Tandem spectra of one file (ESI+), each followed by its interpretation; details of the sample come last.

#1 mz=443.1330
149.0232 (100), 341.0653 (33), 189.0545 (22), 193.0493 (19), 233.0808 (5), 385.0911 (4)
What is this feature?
Ion formula probably C23H23O9+. Estimated probability 0.90. Elutes at 753 s.
Peaks: 149.0232: C8H5O3+; 189.0545: C11H9O3+; 193.0493: C10H9O4+; 233.0808: C13H13O4+; 341.0653: C18H13O7+ (C5H10O2 lost); 385.0911: C20H17O8+ (C3H6O lost)

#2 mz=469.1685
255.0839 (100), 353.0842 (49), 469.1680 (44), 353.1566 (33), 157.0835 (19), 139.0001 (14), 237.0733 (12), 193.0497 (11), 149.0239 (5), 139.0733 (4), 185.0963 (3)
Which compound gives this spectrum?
Likely formula C20H30O11 ([M+Na]+, ion C20H30NaO11+). Class: Carboxylic acids and derivatives. Estimated probability 0.94. Elutes at 673 s.
Peaks: 139.0001: C4H4NaO4+; 149.0239: C8H5O3+; 157.0835: C6H14NaO3+; 193.0497: C10H9O4+; 237.0733: C10H14NaO5+; 255.0839: C10H16NaO6+; 353.0842: C14H18NaO9+ (C6H12O2 lost); 353.1566: C16H26NaO7+ (C4H4O4 lost); 469.1680: C20H30NaO11+ (precursor)

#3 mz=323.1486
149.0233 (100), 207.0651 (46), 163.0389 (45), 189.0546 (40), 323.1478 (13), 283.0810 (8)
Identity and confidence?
The ion is C17H23O6+. Class: Benzene and substituted derivatives. Estimated probability 0.93. Elutes at 738 s.
Peaks: 149.0233: C8H5O3+ (C9H18O3 lost); 163.0389: C9H7O3+ (C8H16O3 lost); 189.0546: C11H9O3+ (C6H14O3 lost); 207.0651: C11H11O4+ (C6H12O2 lost); 323.1478: C17H23O6+ (precursor)

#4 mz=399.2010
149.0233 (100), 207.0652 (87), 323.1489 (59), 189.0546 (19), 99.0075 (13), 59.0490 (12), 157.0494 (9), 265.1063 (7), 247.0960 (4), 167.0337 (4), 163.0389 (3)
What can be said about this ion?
Likely formula C20H30O8 ([M+H]+, ion C20H31O8+). Class: Benzene and substituted derivatives. Estimated probability 0.94. Elutes at 718 s.
Peaks: 59.0490: C3H7O+; 99.0075: C4H3O3+; 149.0233: C8H5O3+; 157.0494: C7H9O4+; 189.0546: C11H9O3+; 207.0652: C11H11O4+ (C9H20O4 lost); 265.1063: C14H17O5+ (C6H14O3 lost); 323.1489: C17H23O6+ (C3H8O2 lost)
Ranked candidates for C20H30O8 [M+H]+: bis[2-(2-hydroxypropoxy)propyl] benzene-1,4-dicarboxylate, CC(O)COC(C)COC(=O)c1ccc(C(=O)OCC(C)OCC(C)O)cc1, p=0.31; CC(O)COCC(C)OC(=O)c1ccc(C(=O)OC(C)COCC(C)O)cc1, p=0.12; bis[3-(3-hydroxypropoxy)propyl] benzene-1,4-dicarboxylate, O=C(OCCCOCCCO)c1ccc(C(=O)OCCCOCCCO)cc1, p=0.04; other, p=0.53

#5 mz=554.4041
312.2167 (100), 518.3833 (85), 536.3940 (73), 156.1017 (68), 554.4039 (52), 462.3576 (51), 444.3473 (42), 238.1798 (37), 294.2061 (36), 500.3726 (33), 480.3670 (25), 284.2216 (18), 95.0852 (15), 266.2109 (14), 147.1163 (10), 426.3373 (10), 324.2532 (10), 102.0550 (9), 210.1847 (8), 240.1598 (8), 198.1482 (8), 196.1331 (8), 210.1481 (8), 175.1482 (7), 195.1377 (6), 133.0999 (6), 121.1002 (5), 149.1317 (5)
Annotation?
The ion is C31H56NO7+. Estimated probability 0.91. Elutes at 752 s.
Peaks: 95.0852: C7H11+; 102.0550: C4H8NO2+; 121.1002: C9H13+; 133.0999: C10H13+; 147.1163: C11H15+; 149.1317: C11H17+; 156.1017: C8H14NO2+; 175.1482: C13H19+; 195.1377: C12H19O2+; 196.1331: C11H18NO2+; 198.1482: C11H20NO2+; 210.1481: C12H20NO2+; 210.1847: C13H24NO+; 238.1798: C14H24NO2+; 240.1598: C13H22NO3+; 266.2109: C16H28NO2+; 284.2216: C16H30NO3+; 294.2061: C17H28NO3+; 312.2167: C17H30NO4+; 324.2532: C19H34NO3+; 426.3373: C28H44NO2+ (C3H12O5 lost); 444.3473: C28H46NO3+ (C3H10O4 lost); 462.3576: C28H48NO4+ (C3H8O3 lost); 480.3670: C28H50NO5+ (C3H6O2 lost); 500.3726: C31H50NO4+ (3 H2O lost); 518.3833: C31H52NO5+ (2 H2O lost); 536.3940: C31H54NO6+ (H2O lost); 554.4039: C31H56NO7+ (precursor)

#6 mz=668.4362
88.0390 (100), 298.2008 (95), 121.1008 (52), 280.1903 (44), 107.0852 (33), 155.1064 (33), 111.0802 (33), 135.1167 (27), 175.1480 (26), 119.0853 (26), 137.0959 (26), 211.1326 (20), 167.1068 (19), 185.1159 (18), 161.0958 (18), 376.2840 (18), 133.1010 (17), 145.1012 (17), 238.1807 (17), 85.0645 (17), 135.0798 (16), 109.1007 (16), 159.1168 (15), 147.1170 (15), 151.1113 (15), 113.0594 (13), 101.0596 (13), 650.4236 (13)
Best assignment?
Ion formula probably C36H62NO10+. Estimated probability 0.85. Elutes at 748 s.
Peaks: 85.0645: C5H9O+; 88.0390: C3H6NO2+; 101.0596: C5H9O2+; 107.0852: C8H11+; 109.1007: C8H13+; 111.0802: C7H11O+; 113.0594: C6H9O2+; 119.0853: C9H11+; 121.1008: C9H13+; 133.1010: C10H13+; 135.0798: C9H11O+; 135.1167: C10H15+; 137.0959: C9H13O+; 145.1012: C11H13+; 147.1170: C11H15+; 151.1113: C10H15O+; 155.1064: C9H15O2+; 159.1168: C12H15+; 161.0958: C11H13O+; 167.1068: C10H15O2+; 175.1480: C13H19+; 185.1159: C10H17O3+; 211.1326: C12H19O3+; 280.1903: C16H26NO3+; 298.2008: C16H28NO4+; 376.2840: C23H38NO3+; 650.4236: C36H60NO9+ (H2O lost)

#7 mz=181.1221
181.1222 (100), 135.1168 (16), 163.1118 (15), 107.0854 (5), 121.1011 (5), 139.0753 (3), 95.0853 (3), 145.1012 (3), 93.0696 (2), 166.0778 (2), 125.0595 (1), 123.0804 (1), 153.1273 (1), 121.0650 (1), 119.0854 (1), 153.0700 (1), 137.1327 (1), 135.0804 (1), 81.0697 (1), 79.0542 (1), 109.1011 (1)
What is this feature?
C11H16O2, seen as [M+H]+. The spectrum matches Dihydroactinidiolide, C1(=O)C=C2C(C)(C)CCCC2(C)O1 (MSI level 2). Class: Organoheterocyclic compounds / Benzofurans. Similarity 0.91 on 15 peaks. Elutes at 712 s.
Peaks: 81.0697: C6H9+ (C5H8O2 lost); 93.0696: C7H9+ (C4H8O2 lost); 95.0853: C7H11+ (C4H6O2 lost); 107.0854: C8H11+ (C3H6O2 lost); 109.1011: C8H13+ (C3H4O2 lost); 119.0854: C9H11+ (C2H6O2 lost); 121.1011: C9H13+ (C2H4O2 lost); 123.0804: C8H11O+ (C3H6O lost); 125.0595: C7H9O2+ (C4H8 lost); 135.1168: C10H15+ (CH2O2 lost); 137.1327: C10H17+ (CO2 lost); 139.0753: C8H11O2+ (C3H6 lost); 145.1012: C11H13+ (2 H2O lost); 153.1273: C10H17O+ (CO lost); 163.1118: C11H15O+ (H2O lost); 181.1222: C11H17O2+ (precursor)

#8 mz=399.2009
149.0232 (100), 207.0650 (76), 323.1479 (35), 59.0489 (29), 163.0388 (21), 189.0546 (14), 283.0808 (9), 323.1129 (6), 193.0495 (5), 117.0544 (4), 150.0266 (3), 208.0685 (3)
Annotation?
Likely formula C20H30O8 ([M+H]+, ion C20H31O8+). Class: Benzene and substituted derivatives. Estimated probability 0.94. Elutes at 748 s.
Peaks: 59.0489: C3H7O+; 117.0544: C5H9O3+; 149.0232: C8H5O3+; 163.0388: C9H7O3+; 189.0546: C11H9O3+; 193.0495: C10H9O4+; 207.0650: C11H11O4+ (C9H20O4 lost); 283.0808: C13H15O7+ (C7H16O lost); 323.1479: C17H23O6+ (C3H8O2 lost)
Ranked candidates for C20H30O8 [M+H]+: bis[2-(2-hydroxypropoxy)propyl] benzene-1,4-dicarboxylate, CC(O)COC(C)COC(=O)c1ccc(C(=O)OCC(C)OCC(C)O)cc1, p=0.21; CC(O)COCC(C)OC(=O)c1ccc(C(=O)OC(C)COCC(C)O)cc1, p=0.08; bis[3-(3-hydroxypropoxy)propyl] benzene-1,4-dicarboxylate, O=C(OCCCOCCCO)c1ccc(C(=O)OCCCOCCCO)cc1, p=0.06; bis[3-(3-hydroxypropoxy)propyl] benzene-1,3-dicarboxylate, O=C(OCCCOCCCO)c1cccc(C(=O)OCCCOCCCO)c1, p=0.05; other, p=0.60

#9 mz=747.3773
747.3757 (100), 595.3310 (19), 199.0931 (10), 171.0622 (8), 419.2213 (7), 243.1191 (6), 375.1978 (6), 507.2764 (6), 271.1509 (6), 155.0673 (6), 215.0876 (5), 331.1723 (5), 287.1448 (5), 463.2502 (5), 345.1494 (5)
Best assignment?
No annotation. Elutes at 725 s.

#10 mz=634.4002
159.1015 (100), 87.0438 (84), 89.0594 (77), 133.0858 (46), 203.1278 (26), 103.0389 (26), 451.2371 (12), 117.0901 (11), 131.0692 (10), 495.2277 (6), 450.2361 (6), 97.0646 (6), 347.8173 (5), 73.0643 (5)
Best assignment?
Likely formula C28H56O14 ([M+NH4]+, ion C28H60NO14+). Class: Carboxylic acids and derivatives. Estimated probability 0.98. Elutes at 685 s.
Peaks: 73.0643: C4H9O+; 87.0438: C4H7O2+; 89.0594: C4H9O2+; 97.0646: C6H9O+; 103.0389: C4H7O3+; 117.0901: C6H13O2+; 131.0692: C6H11O3+; 133.0858: C6H13O3+; 159.1015: C8H15O3+; 203.1278: C10H19O4+
Ranked candidates for C28H56O14 [M+NH4]+: CCCCOC(=O)COCCOCCOCCOCCOCCOCCOCCOCCOCCOCCOCCO (in silico), p=0.14; CC(C)(C)OC(=O)COCCOCCOCCOCCOCCOCCOCCOCCOCCOCCOCCO, p=0.04; other, p=0.82

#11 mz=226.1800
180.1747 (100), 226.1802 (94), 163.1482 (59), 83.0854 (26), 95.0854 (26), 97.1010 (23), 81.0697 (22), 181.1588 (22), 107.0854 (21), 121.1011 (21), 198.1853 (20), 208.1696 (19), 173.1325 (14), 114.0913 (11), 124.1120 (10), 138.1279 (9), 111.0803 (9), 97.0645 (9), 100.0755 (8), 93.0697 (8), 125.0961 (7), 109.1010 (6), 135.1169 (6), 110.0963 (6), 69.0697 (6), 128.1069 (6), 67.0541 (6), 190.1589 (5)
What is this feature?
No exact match. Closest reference: Brassylic acid, O=C(O)CCCCCCCCCCCC(=O)O ([M+H-H2O]+ 227.1642), shifted by -0.9840 (+HN -O). That gives C13H24NO2+. The scaffold is a hypothesis. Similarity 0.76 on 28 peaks. Elutes at 705 s.
Peaks: 81.0697: C6H9+ (C7H15NO2 lost); 83.0854: C6H11+ (C7H13NO2 lost); 93.0697: C7H9+ (C6H15NO2 lost); 95.0854: C7H11+ (C6H13NO2 lost); 97.0645: C6H9O+ (C7H15NO lost); 97.1010: C7H13+ (C6H11NO2 lost); 100.0755: C5H10NO+ (C8H14O lost); 107.0854: C8H11+ (C5H13NO2 lost); 109.1010: C8H13+ (C5H11NO2 lost); 110.0963: C7H12N+ (C6H12O2 lost); 111.0803: C7H11O+ (C6H13NO lost); 114.0913: C6H12NO+ (C7H12O lost); 121.1011: C9H13+ (C4H11NO2 lost); 124.1120: C8H14N+ (C5H10O2 lost); 125.0961: C8H13O+ (C5H11NO lost); 128.1069: C7H14NO+ (C6H10O lost); 135.1169: C10H15+ (C3H9NO2 lost); 138.1279: C9H16N+ (C4H8O2 lost); 163.1482: C12H19+ (CH5NO2 lost); 173.1325: C13H17+ (2 H2O + NH3 lost); 180.1747: C12H22N+ (CH2O2 lost); 181.1588: C12H21O+ (CH3NO lost); 190.1589: C13H20N+ (2 H2O lost); 208.1696: C13H22NO+ (H2O lost); 226.1802: C13H24NO2+ (precursor)

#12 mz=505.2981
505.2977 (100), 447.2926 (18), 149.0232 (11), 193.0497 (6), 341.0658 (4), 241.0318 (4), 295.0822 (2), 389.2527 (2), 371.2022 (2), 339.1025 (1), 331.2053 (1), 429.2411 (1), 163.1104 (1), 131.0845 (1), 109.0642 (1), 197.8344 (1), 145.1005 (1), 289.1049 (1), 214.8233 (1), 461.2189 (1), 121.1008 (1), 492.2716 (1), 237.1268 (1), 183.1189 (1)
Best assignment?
Likely formula C23H46O10 ([M+Na]+, ion C23H46NaO10+). Estimated probability 0.95. Elutes at 725 s.
Peaks: 149.0232: C8H5O3+; 163.1104: C11H15O+; 193.0497: C10H9O4+; 371.2022: C17H32NaO7+ (C6H14O3 lost); 389.2527: C20H37O7+ (C3H9NaO3 lost); 505.2977: C23H46NaO10+ (precursor)
Ranked candidates for C23H46O10 [M+Na]+: CC(O)COC(C)COC(C)COC(C)COC(C)COC(C)COC(C)COCC(=O)O (in silico), p=0.09; CC(CO)OCC(C)OCC(C)OCC(C)OCC(C)OCC(C)OCC(C)OCC(=O)O (in silico), p=0.05; other, p=0.86

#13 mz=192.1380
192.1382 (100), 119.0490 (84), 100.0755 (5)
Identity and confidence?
The ion is C12H18NO+. Class: Benzene and substituted derivatives. Estimated probability 1.00. Elutes at 726 s.
Peaks: 100.0755: C5H10NO+ (C7H8 lost); 119.0490: C8H7O+ (C4H11N lost); 192.1382: C12H18NO+ (precursor)

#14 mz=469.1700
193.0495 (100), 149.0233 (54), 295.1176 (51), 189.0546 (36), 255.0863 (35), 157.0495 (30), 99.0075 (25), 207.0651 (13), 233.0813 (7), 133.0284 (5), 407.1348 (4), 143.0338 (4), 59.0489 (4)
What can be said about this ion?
The ion is C22H29O11+. Estimated probability 0.92. Elutes at 736 s.
Peaks: 99.0075: C4H3O3+; 133.0284: C8H5O2+; 149.0233: C8H5O3+; 157.0495: C7H9O4+; 189.0546: C11H9O3+; 193.0495: C10H9O4+; 207.0651: C11H11O4+; 233.0813: C13H13O4+; 255.0863: C12H15O6+; 295.1176: C15H19O6+ (C7H10O5 lost)

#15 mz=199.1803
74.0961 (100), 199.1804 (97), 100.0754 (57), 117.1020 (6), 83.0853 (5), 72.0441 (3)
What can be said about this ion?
Likely formula C11H22N2O ([M+H]+, ion C11H23N2O+). Class: Organic carbonic acids and derivatives. Estimated probability 0.95. Elutes at 699 s.
Peaks: 74.0961: C4H12N+ (C7H11NO lost); 83.0853: C6H11+ (C5H12N2O lost); 100.0754: C5H10NO+ (C6H13N lost); 117.1020: C5H13N2O+ (C6H10 lost); 199.1804: C11H23N2O+ (precursor)
Ranked candidates for C11H22N2O [M+H]+: 3-cyclohexyl-1,1-diethylurea, CCN(CC)C(=O)NC1CCCCC1, p=0.20; other, p=0.80

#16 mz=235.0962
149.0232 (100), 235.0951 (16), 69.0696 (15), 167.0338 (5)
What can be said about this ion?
The ion is C13H15O4+. Estimated probability 0.99. Elutes at 702 s.
Peaks: 69.0696: C5H9+ (C8H6O4 lost); 149.0232: C8H5O3+ (C5H10O lost); 167.0338: C8H7O4+ (C5H8 lost); 235.0951: C13H15O4+ (precursor)
Ranked candidates for C13H14O4 [M+H]+: O=C1OCCCCCOC(=O)c2ccccc21, p=0.09; 4,4-dimethyl-3,5-dihydro-2,6-benzodioxonine-1,7-dione, CC1(C)COC(=O)c2ccccc2C(=O)OC1, p=0.05; CC1(C)COC(=O)c2cccc(c2)C(=O)OC1, p=0.04; other, p=0.82

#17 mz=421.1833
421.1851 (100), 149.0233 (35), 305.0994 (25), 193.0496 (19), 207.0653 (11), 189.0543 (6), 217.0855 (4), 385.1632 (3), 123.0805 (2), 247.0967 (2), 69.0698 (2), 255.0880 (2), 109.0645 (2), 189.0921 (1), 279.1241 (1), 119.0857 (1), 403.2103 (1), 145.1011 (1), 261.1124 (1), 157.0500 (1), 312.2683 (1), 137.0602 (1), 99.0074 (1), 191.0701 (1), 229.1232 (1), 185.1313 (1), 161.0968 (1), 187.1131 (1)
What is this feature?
No annotation. Elutes at 732 s.

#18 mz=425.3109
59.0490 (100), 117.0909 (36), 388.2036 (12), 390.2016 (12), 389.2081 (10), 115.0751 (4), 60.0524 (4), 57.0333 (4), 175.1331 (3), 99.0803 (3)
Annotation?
C21H44O8, [M+H]+: PPG (7) or an isomer (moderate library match). CC(O)COC(C)COC(C)COC(C)COC(C)COC(C)COC(C)CO. Class: Organic oxygen compounds / Organooxygen compounds. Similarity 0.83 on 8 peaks. Elutes at 691 s.
Peaks: 57.0333: C3H5O+; 59.0490: C3H7O+; 115.0751: C6H11O2+; 117.0909: C6H13O2+; 175.1331: C9H19O3+

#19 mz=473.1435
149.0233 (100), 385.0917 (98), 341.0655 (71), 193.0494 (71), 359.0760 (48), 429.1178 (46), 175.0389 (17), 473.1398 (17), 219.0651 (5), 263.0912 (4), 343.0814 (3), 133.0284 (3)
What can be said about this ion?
The ion is C24H25O10+. Class: Carboxylic acids and derivatives. Estimated probability 0.96. Elutes at 711 s.
Peaks: 149.0233: C8H5O3+; 175.0389: C10H7O3+; 193.0494: C10H9O4+; 219.0651: C12H11O4+; 263.0912: C14H15O5+; 341.0655: C18H13O7+ (C6H12O3 lost); 359.0760: C18H15O8+ (C6H10O2 lost); 385.0917: C20H17O8+ (C4H8O2 lost); 429.1178: C22H21O9+ (C2H4O lost); 473.1398: C24H25O10+ (precursor)

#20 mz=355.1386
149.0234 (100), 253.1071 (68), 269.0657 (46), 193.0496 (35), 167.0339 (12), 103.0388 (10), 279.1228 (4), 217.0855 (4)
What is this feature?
Likely formula C17H22O8 ([M+H]+, ion C17H23O8+). Class: Benzene and substituted derivatives. Estimated probability 0.89. Elutes at 669 s.
Peaks: 103.0388: C4H7O3+; 149.0234: C8H5O3+; 167.0339: C8H7O4+ (C9H16O4 lost); 193.0496: C10H9O4+ (C7H14O4 lost); 253.1071: C13H17O5+ (C4H6O3 lost); 269.0657: C12H13O7+ (C5H10O lost); 279.1228: C15H19O5+ (C2H4O3 lost)

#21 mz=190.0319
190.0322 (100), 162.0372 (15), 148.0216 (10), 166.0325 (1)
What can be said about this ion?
The ion is C10H8NOS+. Estimated probability 0.99. Elutes at 735 s.
Peaks: 148.0216: C8H6NS+ (C2H2O lost); 162.0372: C9H8NS+ (CO lost); 190.0322: C10H8NOS+ (precursor)
Ranked candidates for C10H9NO2S [M+H-H2O]+: 3-(1,3-benzothiazol-2-yl)propanoic acid, O=C(O)CCc1nc2ccccc2s1, p=0.37; other, p=0.63

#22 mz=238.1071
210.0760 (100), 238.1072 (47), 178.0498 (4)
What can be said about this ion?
The ion is C12H16NO4+. Estimated probability 1.00. Elutes at 717 s.
Peaks: 210.0760: C10H12NO4+ (C2H4 lost); 238.1072: C12H16NO4+ (precursor)
Ranked candidates for C12H15NO4 [M+H]+: 5-O-ethyl 3-O-methyl 2,6-dimethylpyridine-3,5-dicarboxylate, CCOC(=O)c1cc(C(=O)OC)c(C)nc1C, p=0.21; other, p=0.79

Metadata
Source given for the study: environmental samples
Acquired on: Q Exactive
Study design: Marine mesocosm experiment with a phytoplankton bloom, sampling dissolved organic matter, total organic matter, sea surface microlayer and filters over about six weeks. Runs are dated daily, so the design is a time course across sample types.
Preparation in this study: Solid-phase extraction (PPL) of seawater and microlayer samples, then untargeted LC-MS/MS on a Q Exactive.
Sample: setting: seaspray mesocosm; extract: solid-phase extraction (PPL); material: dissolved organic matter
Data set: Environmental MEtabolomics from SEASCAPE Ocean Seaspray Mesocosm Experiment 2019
